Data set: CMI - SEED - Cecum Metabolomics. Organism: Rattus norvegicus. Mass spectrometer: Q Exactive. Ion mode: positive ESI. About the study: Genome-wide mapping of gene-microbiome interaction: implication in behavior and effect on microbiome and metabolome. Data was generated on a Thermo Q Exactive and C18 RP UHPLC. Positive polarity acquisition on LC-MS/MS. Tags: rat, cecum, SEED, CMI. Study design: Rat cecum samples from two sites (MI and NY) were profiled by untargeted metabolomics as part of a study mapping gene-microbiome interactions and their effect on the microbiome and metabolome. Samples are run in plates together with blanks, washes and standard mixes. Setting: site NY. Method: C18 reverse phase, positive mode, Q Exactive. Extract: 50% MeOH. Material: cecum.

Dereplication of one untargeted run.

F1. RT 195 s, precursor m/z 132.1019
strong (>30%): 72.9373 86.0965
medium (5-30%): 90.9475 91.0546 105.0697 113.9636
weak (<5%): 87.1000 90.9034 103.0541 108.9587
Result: Ion C6H14NO2+, likely [M+H]+ of C6H13NO2; structure open. Class: Carboxylic acids and derivatives.
Candidates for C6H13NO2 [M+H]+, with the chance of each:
  Isoleucine, CCC(C)C(N)C(=O)O 47%
  Leucine, CC(C)CC(N)C(=O)O 6%
  other 47%

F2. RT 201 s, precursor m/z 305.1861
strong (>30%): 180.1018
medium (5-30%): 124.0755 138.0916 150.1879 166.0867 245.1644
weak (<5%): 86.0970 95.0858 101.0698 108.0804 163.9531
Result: Ion formula C17H25N2O3+; adduct and structure open.

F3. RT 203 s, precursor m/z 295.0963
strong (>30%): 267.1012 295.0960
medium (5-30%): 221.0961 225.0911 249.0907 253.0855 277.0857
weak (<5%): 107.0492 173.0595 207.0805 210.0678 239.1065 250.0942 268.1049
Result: Ion formula C18H15O4+; adduct and structure open.

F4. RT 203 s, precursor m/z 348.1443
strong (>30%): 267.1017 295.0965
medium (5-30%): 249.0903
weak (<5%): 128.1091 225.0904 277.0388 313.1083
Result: Ion C18H22NO6+, likely [M+NH4]+ of C18H18O6; structure open.

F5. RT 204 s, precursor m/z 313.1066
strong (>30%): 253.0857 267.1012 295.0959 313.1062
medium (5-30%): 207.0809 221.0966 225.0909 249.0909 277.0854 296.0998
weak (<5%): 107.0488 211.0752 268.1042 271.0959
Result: Ion C18H17O5+, likely [M+H]+ of C18H16O5; structure open.

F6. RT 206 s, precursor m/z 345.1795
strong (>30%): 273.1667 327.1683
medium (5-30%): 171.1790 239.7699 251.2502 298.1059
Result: No confident match or formula.

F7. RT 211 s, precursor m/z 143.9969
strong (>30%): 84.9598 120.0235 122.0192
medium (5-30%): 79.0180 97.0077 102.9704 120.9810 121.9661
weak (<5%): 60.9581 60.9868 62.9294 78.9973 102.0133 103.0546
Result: No confident match or formula.

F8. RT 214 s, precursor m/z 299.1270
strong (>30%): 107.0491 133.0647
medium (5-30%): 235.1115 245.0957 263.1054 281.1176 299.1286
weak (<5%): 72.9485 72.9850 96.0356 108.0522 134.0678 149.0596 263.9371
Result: Neutral formula C18H18O4 ([M+H]+); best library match Enterolactone, SMILES O=C1OCC(Cc2cccc(O)c2)C1Cc1cccc(O)c1. Class: Furanoid lignans.

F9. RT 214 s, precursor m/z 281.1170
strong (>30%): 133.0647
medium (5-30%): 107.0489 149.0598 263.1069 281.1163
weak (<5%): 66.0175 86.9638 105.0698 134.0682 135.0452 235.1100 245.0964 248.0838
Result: Ion formula C18H17O3+; adduct and structure open. Class: Furanoid lignans.
Candidates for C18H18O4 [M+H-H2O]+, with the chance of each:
  Enterolactone, O=C1OCC(Cc2cccc(O)c2)C1Cc1cccc(O)c1 30%
  other 70%

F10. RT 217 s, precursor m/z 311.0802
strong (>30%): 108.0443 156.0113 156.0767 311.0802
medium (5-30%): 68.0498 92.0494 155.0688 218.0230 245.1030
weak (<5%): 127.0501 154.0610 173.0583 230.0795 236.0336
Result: C12H14N4O4S, seen as [M+H]+. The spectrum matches Sulfadimethoxine, COc1cc(NS(=O)(=O)c2ccc(N)cc2)nc(OC)n1 (MSI level 2). The spectrum does not separate it from Sulfadoxine (COc1ncnc(NS(=O)(=O)c2ccc(N)cc2)c1OC). Compound class: Benzenoids / Benzene and substituted derivatives.

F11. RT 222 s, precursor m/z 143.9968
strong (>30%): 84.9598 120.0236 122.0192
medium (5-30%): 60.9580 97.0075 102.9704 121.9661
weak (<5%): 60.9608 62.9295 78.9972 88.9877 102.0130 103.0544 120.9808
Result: Unassigned.

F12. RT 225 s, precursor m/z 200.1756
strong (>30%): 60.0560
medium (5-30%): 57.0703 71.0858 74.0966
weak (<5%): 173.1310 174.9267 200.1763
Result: Ion C10H22N3O+, likely [M+H]+ of C10H21N3O; structure open.
Candidates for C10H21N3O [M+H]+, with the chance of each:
  N-(diaminomethylidene)nonanamide, CCCCCCCCC(=O)N=C(N)N (in silico) 10%
  other 90%

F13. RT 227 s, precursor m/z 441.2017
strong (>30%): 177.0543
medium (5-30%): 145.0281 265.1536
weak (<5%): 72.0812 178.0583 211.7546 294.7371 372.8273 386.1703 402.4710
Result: C24H28N2O6, seen as [M+H]+; assigned to Diferuloyl putrescine, COc1cc(C=CC(=O)NCCCCNC(=O)C=Cc2ccc(O)c(OC)c2)ccc1O.
Candidates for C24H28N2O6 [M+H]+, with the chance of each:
  Diferuloyl putrescine, COc1cc(C=CC(=O)NCCCCNC(=O)C=Cc2ccc(O)c(OC)c2)ccc1O 94%
  other 6%

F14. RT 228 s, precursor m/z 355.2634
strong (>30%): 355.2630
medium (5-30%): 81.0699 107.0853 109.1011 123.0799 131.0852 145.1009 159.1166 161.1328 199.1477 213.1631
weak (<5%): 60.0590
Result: Best ion formula, uncertain: C24H35O2+.

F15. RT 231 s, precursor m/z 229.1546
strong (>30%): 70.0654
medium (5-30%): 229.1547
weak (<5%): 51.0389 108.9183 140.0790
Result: Ion formula C11H21N2O3+; adduct and structure open. Class: Carboxylic acids and derivatives. May be an in-source fragment.

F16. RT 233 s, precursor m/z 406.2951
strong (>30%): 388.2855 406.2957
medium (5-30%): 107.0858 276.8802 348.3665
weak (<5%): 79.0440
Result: Ion formula C24H40NO4+; adduct and structure open.

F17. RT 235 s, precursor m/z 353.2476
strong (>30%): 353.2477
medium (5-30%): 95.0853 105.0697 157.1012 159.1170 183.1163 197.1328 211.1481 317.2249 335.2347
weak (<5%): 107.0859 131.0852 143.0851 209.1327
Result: Ion formula C24H33O2+; adduct and structure open. Class: Steroids and steroid derivatives.

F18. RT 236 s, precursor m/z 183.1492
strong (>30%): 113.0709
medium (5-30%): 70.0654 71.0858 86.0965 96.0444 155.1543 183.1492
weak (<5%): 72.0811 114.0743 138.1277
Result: Ion formula C10H19N2O+; adduct and structure open.

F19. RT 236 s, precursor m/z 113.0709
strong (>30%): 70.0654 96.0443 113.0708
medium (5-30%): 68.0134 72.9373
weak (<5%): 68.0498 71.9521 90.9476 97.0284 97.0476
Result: Ion formula C5H9N2O+; adduct and structure open.

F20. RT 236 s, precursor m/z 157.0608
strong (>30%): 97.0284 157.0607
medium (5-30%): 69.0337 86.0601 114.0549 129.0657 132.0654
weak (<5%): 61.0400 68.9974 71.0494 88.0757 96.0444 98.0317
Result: Ion formula C6H9N2O3+; adduct and structure open. Class: Diazines. May be an in-source fragment.

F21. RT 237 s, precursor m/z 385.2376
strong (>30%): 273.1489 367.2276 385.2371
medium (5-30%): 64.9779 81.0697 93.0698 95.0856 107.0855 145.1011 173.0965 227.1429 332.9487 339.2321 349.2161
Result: Ion formula C24H33O4+; adduct and structure open. Class: Steroids and steroid derivatives.

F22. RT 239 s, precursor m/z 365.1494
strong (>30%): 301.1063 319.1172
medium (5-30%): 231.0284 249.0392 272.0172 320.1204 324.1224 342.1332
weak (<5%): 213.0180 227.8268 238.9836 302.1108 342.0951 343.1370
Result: Not annotated.

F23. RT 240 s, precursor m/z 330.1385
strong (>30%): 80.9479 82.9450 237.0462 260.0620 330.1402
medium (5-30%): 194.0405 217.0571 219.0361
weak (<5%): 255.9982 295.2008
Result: No annotation.

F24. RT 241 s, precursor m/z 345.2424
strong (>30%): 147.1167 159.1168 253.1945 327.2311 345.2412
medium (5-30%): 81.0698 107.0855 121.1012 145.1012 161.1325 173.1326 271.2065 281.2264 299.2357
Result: Ion formula C22H33O3+; adduct and structure open.

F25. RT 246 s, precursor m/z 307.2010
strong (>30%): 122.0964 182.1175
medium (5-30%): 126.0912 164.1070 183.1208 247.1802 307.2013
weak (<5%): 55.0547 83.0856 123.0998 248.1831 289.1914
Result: Best ion formula, uncertain: C17H27N2O3+.

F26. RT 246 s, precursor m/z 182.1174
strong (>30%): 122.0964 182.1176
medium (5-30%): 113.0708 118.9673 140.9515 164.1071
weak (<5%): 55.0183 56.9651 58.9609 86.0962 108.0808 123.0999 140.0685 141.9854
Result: Ion C10H16NO2+, likely [M+H]+ of C10H15NO2; structure open.

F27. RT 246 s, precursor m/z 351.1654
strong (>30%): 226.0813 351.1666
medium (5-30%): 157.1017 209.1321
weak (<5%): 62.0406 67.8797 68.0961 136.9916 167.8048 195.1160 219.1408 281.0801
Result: Unassigned.

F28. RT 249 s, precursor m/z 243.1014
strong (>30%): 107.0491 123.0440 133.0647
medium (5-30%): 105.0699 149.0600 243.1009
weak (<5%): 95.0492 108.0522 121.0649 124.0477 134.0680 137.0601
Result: Level 2: Equol | C15H14O3 | [M+H]+ | Oc1ccc(C2COc3cc(O)ccc3C2)cc1

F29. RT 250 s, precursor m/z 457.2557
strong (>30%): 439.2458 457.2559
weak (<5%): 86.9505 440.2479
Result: Ion formula C25H38NaO6+; adduct and structure open.

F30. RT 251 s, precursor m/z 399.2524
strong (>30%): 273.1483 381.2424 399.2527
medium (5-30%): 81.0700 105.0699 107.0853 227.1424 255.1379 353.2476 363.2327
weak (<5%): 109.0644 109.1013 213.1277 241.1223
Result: Ion formula C25H35O4+; adduct and structure open.

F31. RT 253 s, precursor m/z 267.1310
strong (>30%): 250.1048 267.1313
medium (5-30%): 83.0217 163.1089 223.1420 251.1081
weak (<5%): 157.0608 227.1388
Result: Ion C11H20N2NaO4+, likely [M+Na]+ of C11H20N2O4; structure open.
Candidates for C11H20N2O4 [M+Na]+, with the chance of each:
  2-(carbamoylcarbamoyl)-2-ethyl-3-methylhexanoic acid, CCCC(C)C(CC)(C(=O)O)C(=O)NC(N)=O 25%
  other 75%

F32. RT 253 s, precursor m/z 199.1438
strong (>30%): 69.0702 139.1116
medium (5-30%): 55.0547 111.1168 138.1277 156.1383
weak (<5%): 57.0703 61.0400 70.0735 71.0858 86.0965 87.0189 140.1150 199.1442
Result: Ion formula C10H19N2O2+; adduct and structure open.

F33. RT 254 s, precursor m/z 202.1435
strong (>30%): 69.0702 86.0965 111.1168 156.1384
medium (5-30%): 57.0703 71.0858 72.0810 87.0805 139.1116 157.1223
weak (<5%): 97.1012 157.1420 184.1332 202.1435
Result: Ion C10H20NO3+, likely [M+H]+ of C10H19NO3; structure open.
